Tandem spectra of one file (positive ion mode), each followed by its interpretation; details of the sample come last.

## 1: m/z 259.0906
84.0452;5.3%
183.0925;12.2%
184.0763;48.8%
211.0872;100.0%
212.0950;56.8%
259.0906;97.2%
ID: Formula only (level 4): C14H14N2OS, [M+H]+. It comes off at 586 s.

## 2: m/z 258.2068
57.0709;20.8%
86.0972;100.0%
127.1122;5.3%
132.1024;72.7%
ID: C14H28NO3+; most likely C14H27NO3 as [M+H]+. No structure assigned. Class: Carboxylic acids and derivatives. It comes off at 594 s.
Possible structures for C14H27NO3 [M+H]+ (probability): Leu-C8:0, CCCCCCCC(=O)NC(CC(C)C)C(=O)O: 14%; 3-methyl-2-(octanoylamino)pentanoic acid, CCCCCCCC(=O)NC(C(=O)O)C(C)CC (in silico): 6%; other: 80%

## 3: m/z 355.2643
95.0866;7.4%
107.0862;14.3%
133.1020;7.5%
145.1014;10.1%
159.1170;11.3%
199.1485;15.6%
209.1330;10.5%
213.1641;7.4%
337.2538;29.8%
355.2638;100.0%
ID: Main product ions: 337.2538 C24H33O+, 209.1330 C16H17+, 199.1485 C15H19+, 159.1170 C12H15+, 145.1014 C11H13+, 107.0862 C8H11+. Composition C24H35O2+; not identified further. Class: Steroids and steroid derivatives. It comes off at 611 s.

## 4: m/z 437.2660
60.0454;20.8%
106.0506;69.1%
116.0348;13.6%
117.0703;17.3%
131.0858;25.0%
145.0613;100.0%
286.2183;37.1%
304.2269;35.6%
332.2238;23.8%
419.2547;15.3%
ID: Main product ions: 286.2183 C19H28NO+, 145.0613 C5H9N2O3+, 131.0858 C10H11+, 106.0506 C3H8NO3+. Composition C23H37N2O6+; not identified further. Class: Carboxylic acids and derivatives. It comes off at 615 s.

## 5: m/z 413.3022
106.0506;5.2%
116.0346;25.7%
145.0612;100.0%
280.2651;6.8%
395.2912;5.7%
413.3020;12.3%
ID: Composition C22H41N2O5+; not identified further. Another ion of the same compound would help confirm this. It comes off at 667 s.

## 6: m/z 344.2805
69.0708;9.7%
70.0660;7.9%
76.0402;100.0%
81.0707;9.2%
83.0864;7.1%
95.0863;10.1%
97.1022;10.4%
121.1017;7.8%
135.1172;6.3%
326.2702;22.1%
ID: Fragments: 326.2702 C19H36NO3+, 97.1022 C7H13+, 95.0863 C7H11+, 81.0707 C6H9+, 76.0402 C2H6NO2+, 69.0708 C5H9+. Composition C19H38NO4+; not identified further. Class: Carboxylic acids and derivatives. It comes off at 684 s.

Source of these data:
Organism or sample type: Bacteroides thetaiotaomicron
Mass spectrometer: Q Exactive
Strain: VPI-5482
Time: 18 h
Extract: methanol-water 1:1
Treatment: chemical mixture added
Method: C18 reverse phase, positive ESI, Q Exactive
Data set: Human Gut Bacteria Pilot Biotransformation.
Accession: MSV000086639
